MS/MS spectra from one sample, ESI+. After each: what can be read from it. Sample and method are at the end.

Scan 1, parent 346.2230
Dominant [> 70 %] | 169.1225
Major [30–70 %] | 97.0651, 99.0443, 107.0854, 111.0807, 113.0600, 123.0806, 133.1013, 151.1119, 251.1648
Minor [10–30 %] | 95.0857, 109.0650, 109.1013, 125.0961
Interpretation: Fragments: 251.1648 C15H23O3+, 169.1225 C10H17O2+, 123.0806 C8H11O+, 99.0443 C5H7O2+. Best ion formula, uncertain: C17H32NO6+. Estimated probability 0.57. Observed at 6.6 min.

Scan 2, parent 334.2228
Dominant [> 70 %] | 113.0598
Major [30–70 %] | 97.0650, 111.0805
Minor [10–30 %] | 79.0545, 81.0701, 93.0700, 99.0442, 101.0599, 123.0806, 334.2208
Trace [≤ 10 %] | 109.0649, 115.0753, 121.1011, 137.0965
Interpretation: Fragment formulas: 123.0806 C8H11O+, 113.0598 C6H9O2+, 111.0805 C7H11O+, 101.0599 C5H9O2+, 99.0442 C5H7O2+, 97.0650 C6H9O+. The ion is C16H32NO6+. Estimated probability 0.96. Observed at 7.1 min.

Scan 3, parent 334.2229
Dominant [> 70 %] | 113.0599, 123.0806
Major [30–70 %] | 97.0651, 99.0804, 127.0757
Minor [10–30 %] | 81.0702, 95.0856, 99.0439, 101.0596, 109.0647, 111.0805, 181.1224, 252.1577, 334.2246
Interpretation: Main product ions: 123.0806 C8H11O+, 113.0599 C6H9O2+, 97.0651 C6H9O+. Ion C16H32NO6+, likely [M+NH4]+ of C16H28O6; structure open. Estimated probability 0.96. Observed at 6.5 min.

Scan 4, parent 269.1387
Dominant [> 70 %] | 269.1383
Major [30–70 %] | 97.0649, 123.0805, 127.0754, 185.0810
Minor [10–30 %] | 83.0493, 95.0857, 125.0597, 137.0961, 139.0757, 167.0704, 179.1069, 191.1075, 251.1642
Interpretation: Main product ions: 185.0810 C9H13O4+, 127.0754 C7H11O2+, 123.0805 C8H11O+, 97.0649 C6H9O+. The ion is C14H21O5+. Estimated probability 1.00. Observed at 6.8 min.

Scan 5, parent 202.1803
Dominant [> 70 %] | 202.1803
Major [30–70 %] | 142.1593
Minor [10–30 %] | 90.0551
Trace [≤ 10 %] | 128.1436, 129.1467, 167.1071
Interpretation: Ion C11H24NO2+, likely [M+H]+ of C11H23NO2; structure open. Class: Carboxylic acids and derivatives. Estimated probability 0.97. Observed at 6.4 min.

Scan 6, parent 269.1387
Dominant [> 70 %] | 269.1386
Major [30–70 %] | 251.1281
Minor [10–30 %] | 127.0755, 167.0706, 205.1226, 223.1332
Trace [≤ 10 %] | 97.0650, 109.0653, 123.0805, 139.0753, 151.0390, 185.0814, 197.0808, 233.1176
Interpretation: Fragment formulas: 251.1281 C14H19O4+, 233.1176 C14H17O3+, 223.1332 C13H19O3+, 205.1226 C13H17O2+, 167.0706 C9H11O3+, 127.0755 C7H11O2+. Ion C14H21O5+, likely [M+H]+ of C14H20O5; structure open. Estimated probability 0.85. Observed at 6.5 min.

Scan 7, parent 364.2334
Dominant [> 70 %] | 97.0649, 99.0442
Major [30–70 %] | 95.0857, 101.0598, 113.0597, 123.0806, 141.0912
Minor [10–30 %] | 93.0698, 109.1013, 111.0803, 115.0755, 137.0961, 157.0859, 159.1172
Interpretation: Fragments: 113.0597 C6H9O2+, 101.0598 C5H9O2+, 99.0442 C5H7O2+, 97.0649 C6H9O+. Ion C17H34NO7+, likely [M+NH4]+ of C17H30O7; structure open. Estimated probability 0.97. Observed at 7.2 min.

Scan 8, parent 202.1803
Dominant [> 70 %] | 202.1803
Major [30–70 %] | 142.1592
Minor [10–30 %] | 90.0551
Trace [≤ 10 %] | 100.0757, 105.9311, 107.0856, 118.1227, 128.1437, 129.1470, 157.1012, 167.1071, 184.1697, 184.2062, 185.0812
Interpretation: Fragment formulas: 184.1697 C11H22NO+, 142.1592 C9H20N+, 100.0757 C5H10NO+, 90.0551 C3H8NO2+. Ion C11H24NO2+, likely [M+H]+ of C11H23NO2; structure open. Class: Carboxylic acids and derivatives. Estimated probability 0.94. Observed at 6.8 min.
Ranked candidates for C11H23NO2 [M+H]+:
- CCCCCC(CC)NC(C)C(=O)O 0.06
- 3-(octylamino)propanoic acid, CCCCCCCCNCCC(=O)O 0.05
- not listed 0.89

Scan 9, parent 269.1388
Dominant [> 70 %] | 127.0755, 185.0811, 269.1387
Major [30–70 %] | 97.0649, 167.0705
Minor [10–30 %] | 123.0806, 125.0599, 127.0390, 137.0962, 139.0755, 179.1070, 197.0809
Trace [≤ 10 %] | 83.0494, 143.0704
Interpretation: Fragments: 185.0811 C9H13O4+, 179.1070 C11H15O2+, 167.0705 C9H11O3+, 127.0755 C7H11O2+, 125.0599 C7H9O2+, 97.0649 C6H9O+. The ion is C14H21O5+. Estimated probability 1.00. Observed at 6.7 min.

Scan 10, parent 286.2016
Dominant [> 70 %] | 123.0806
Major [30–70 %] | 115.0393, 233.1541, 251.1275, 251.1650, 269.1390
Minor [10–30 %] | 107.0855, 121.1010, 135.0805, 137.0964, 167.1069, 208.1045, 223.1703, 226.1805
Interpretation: The ion is C15H28NO4+. Estimated probability 0.99. Observed at 6.7 min.

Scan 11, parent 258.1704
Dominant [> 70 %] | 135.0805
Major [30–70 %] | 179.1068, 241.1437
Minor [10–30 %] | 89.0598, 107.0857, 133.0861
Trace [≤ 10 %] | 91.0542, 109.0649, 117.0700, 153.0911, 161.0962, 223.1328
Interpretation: Assigned ions: 241.1437 C13H21O4+, 179.1068 C11H15O2+, 135.0805 C9H11O+, 89.0598 C4H9O2+. The ion is C13H24NO4+. Class: Phenol ethers. Estimated probability 1.00. Observed at 6.7 min.

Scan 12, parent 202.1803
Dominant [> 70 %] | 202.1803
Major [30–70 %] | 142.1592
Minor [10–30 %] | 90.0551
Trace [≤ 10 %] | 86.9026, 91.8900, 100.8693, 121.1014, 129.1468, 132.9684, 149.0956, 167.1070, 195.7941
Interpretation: Main product ions: 142.1592 C9H20N+, 121.1014 C9H13+, 90.0551 C3H8NO2+. Ion C11H24NO2+, likely [M+H]+ of C11H23NO2; structure open. Class: Carboxylic acids and derivatives. Estimated probability 0.96. Observed at 7.1 min.
Ranked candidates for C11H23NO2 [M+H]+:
- CCCCCC(CC)NC(C)C(=O)O 0.12
- 3-(octylamino)propanoic acid, CCCCCCCCNCCC(=O)O 0.05
- not listed 0.83

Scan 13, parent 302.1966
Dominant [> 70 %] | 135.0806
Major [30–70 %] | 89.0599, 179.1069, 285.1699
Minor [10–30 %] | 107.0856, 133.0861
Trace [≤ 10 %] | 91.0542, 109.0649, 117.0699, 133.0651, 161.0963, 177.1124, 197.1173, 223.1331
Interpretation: Peaks explained: 285.1699 C15H25O5+, 135.0806 C9H11O+, 89.0599 C4H9O2+. Ion C15H28NO5+, likely [M+NH4]+ of C15H24O5; structure open. Estimated probability 0.99. Observed at 6.9 min.
Ranked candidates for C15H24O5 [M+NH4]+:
- 2-[2-[2-[2-(3-methylphenoxy)ethoxy]ethoxy]ethoxy]ethanol, Cc1cccc(OCCOCCOCCOCCO)c1 0.13
- 2-[2-[2-[2-(4-methylphenoxy)ethoxy]ethoxy]ethoxy]ethanol, Cc1ccc(OCCOCCOCCOCCO)cc1 0.11
- CC1=CC2OCCOCCOCCOCCOC2C=C1 0.10
- not listed 0.66

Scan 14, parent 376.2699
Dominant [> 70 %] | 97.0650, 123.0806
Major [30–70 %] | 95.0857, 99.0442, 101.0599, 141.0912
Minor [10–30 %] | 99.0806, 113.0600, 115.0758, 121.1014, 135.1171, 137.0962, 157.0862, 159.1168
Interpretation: Assigned ions: 141.0912 C8H13O2+, 123.0806 C8H11O+, 101.0599 C5H9O2+, 99.0442 C5H7O2+, 97.0650 C6H9O+, 95.0857 C7H11+. Ion C19H38NO6+, likely [M+NH4]+ of C19H34O6; structure open. Estimated probability 0.97. Observed at 6.6 min.

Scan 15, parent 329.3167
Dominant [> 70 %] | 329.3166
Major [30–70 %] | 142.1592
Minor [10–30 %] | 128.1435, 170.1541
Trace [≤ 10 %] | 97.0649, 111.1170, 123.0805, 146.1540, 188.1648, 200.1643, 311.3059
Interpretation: Fragments: 188.1648 C10H22NO2+, 170.1541 C10H20NO+, 146.1540 C8H20NO+, 142.1592 C9H20N+, 128.1435 C8H18N+, 111.1170 C8H15+. Ion C19H41N2O2+, likely [M+H]+ of C19H40N2O2; structure open. Estimated probability 0.98. Observed at 6.7 min.

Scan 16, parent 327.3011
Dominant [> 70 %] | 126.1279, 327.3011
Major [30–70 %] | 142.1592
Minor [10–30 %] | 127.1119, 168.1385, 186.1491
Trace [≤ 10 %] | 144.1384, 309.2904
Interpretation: Peaks explained: 142.1592 C9H20N+, 126.1279 C8H16N+. Ion C19H39N2O2+, likely [M+H]+ of C19H38N2O2; structure open. Estimated probability 0.85. Observed at 7.2 min.

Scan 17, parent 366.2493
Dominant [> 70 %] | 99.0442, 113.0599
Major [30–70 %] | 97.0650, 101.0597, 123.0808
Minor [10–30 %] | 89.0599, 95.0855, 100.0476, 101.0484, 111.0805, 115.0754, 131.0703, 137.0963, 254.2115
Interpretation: Fragments: 113.0599 C6H9O2+, 99.0442 C5H7O2+, 97.0650 C6H9O+. Ion C17H36NO7+, likely [M+NH4]+ of C17H32O7; structure open. Estimated probability 0.93. Observed at 6.5 min.

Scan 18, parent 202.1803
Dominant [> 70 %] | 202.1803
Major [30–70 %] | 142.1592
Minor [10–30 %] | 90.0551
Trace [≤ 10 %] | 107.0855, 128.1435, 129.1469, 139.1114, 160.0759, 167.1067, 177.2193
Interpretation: Fragments: 142.1592 C9H20N+, 128.1435 C8H18N+, 90.0551 C3H8NO2+. Ion C11H24NO2+, likely [M+H]+ of C11H23NO2; structure open. Class: Carboxylic acids and derivatives. Estimated probability 0.97. Observed at 7.2 min.

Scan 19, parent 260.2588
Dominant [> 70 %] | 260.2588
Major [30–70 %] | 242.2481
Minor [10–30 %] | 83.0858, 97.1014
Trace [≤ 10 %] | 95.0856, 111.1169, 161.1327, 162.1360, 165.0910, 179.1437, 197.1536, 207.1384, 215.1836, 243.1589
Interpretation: Fragment formulas: 242.2481 C15H32NO+, 111.1169 C8H15+, 97.1014 C7H13+, 83.0858 C6H11+. The ion is C15H34NO2+. Estimated probability 1.00. Observed at 7.1 min.

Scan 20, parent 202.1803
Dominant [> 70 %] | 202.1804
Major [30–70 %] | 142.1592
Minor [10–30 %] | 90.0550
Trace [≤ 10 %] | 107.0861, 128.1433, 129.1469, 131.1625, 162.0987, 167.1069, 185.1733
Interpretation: Assigned ions: 142.1592 C9H20N+, 90.0550 C3H8NO2+. Ion C11H24NO2+, likely [M+H]+ of C11H23NO2; structure open. Class: Carboxylic acids and derivatives. Estimated probability 0.97. Observed at 7.0 min.

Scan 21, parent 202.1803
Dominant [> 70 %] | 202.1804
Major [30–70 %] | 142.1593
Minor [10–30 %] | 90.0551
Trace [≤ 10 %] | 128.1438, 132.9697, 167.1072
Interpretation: Fragments: 142.1593 C9H20N+, 90.0551 C3H8NO2+. Ion C11H24NO2+, likely [M+H]+ of C11H23NO2; structure open. Estimated probability 0.97. Observed at 6.7 min.

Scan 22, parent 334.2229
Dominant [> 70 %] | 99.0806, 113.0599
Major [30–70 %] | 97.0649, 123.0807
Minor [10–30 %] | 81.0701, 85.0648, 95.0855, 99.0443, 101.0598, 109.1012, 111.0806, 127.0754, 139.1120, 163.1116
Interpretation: Fragment formulas: 123.0807 C8H11O+, 113.0599 C6H9O2+, 101.0598 C5H9O2+, 99.0806 C6H11O+, 99.0443 C5H7O2+, 97.0649 C6H9O+. The ion is C16H32NO6+. Estimated probability 1.00. Observed at 6.7 min.

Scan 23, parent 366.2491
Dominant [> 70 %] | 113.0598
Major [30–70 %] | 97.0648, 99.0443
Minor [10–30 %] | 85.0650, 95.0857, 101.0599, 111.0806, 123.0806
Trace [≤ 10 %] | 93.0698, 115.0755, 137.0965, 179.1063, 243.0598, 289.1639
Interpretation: Main product ions: 113.0598 C6H9O2+, 97.0648 C6H9O+. Ion C17H36NO7+, likely [M+NH4]+ of C17H32O7; structure open. Estimated probability 0.94. Observed at 6.8 min.

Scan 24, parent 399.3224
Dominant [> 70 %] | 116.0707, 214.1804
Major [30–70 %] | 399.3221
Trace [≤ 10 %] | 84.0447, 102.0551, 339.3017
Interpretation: Fragments: 339.3017 C20H39N2O2+, 214.1804 C12H24NO2+, 116.0707 C5H10NO2+. Best ion formula, uncertain: C22H43N2O4+. Estimated probability 0.64. Observed at 7.2 min.

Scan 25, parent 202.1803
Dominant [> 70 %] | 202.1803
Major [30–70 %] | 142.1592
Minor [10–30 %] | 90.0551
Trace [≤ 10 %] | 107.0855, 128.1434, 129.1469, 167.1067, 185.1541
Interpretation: Ion C11H24NO2+, likely [M+H]+ of C11H23NO2; structure open. Class: Carboxylic acids and derivatives. Estimated probability 0.97. Observed at 6.5 min.

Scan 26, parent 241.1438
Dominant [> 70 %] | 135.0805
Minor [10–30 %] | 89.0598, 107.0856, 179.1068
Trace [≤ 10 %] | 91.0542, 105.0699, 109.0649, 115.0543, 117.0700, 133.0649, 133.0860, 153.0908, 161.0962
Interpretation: Fragment formulas: 135.0805 C9H11O+, 107.0856 C8H11+, 89.0598 C4H9O2+. The ion is C13H21O4+. Estimated probability 1.00. Observed at 6.7 min.

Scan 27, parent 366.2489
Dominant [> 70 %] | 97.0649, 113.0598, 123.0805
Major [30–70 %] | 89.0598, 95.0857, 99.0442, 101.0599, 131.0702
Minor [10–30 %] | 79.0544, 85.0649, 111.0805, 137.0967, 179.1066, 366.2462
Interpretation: Peaks explained: 123.0805 C8H11O+, 113.0598 C6H9O2+, 101.0599 C5H9O2+, 99.0442 C5H7O2+, 97.0649 C6H9O+, 89.0598 C4H9O2+. Ion C17H36NO7+, likely [M+NH4]+ of C17H32O7; structure open. Estimated probability 0.95. Observed at 6.6 min.

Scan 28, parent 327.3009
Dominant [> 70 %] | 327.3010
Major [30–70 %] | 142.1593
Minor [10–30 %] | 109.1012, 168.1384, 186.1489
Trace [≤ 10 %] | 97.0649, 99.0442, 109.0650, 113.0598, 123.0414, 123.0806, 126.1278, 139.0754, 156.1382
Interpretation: Assigned ions: 186.1489 C10H20NO2+, 168.1384 C10H18NO+, 142.1593 C9H20N+, 126.1278 C8H16N+, 123.0806 C8H11O+, 109.1012 C8H13+. Best ion formula, uncertain: C19H39N2O2+. Estimated probability 0.88. Observed at 6.6 min.

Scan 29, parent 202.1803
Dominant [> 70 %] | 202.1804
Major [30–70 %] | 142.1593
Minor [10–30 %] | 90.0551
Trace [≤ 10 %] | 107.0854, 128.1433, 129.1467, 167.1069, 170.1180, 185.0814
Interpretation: Peaks explained: 142.1593 C9H20N+, 90.0551 C3H8NO2+. Ion C11H24NO2+, likely [M+H]+ of C11H23NO2; structure open. Class: Carboxylic acids and derivatives. Estimated probability 0.96. Observed at 6.9 min.
Ranked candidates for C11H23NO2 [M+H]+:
- CCCCCC(CC)NC(C)C(=O)O 0.12
- 3-(octylamino)propanoic acid, CCCCCCCCNCCC(=O)O 0.05
- not listed 0.83

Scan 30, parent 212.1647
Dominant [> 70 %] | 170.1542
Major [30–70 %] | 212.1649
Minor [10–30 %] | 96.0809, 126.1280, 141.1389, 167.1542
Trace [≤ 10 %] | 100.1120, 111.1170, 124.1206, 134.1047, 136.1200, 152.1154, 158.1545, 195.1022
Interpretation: Fragments: 170.1542 C10H20NO+, 158.1545 C9H20NO+, 126.1280 C8H16N+, 96.0809 C6H10N+. The ion is C12H22NO2+. Estimated probability 0.98. Observed at 6.9 min.

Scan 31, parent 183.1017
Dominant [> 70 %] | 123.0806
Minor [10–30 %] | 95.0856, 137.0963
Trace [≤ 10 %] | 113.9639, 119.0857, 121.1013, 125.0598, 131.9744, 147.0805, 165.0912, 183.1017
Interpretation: Fragments: 137.0963 C9H13O+, 123.0806 C8H11O+, 119.0857 C9H11+, 95.0856 C7H11+. The ion is C10H15O3+. Estimated probability 1.00. Observed at 6.6 min.

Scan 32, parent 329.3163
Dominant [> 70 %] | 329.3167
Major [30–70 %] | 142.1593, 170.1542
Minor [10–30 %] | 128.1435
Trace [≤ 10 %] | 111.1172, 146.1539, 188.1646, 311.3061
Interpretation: Main product ions: 170.1542 C10H20NO+, 142.1593 C9H20N+. Ion C19H41N2O2+, likely [M+H]+ of C19H40N2O2; structure open. Estimated probability 0.98. Observed at 7.2 min.

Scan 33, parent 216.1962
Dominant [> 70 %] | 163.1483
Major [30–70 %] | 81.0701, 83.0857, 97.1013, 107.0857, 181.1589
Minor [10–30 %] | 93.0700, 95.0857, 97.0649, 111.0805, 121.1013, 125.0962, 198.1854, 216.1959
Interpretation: Fragment formulas: 181.1589 C12H21O+, 163.1483 C12H19+, 83.0857 C6H11+. The ion is C12H26NO2+. Estimated probability 1.00. Observed at 6.7 min.

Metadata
Source given for the study: Ocean Environmental Samples
Mass spectrometer: Q Exactive
Study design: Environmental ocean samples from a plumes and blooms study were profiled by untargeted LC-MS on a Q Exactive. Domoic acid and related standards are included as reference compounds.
Method: Q Exactive LC-MS
Title: 220420 PlumesBlooms EnvMetabOrbi
Keywords: Ocean
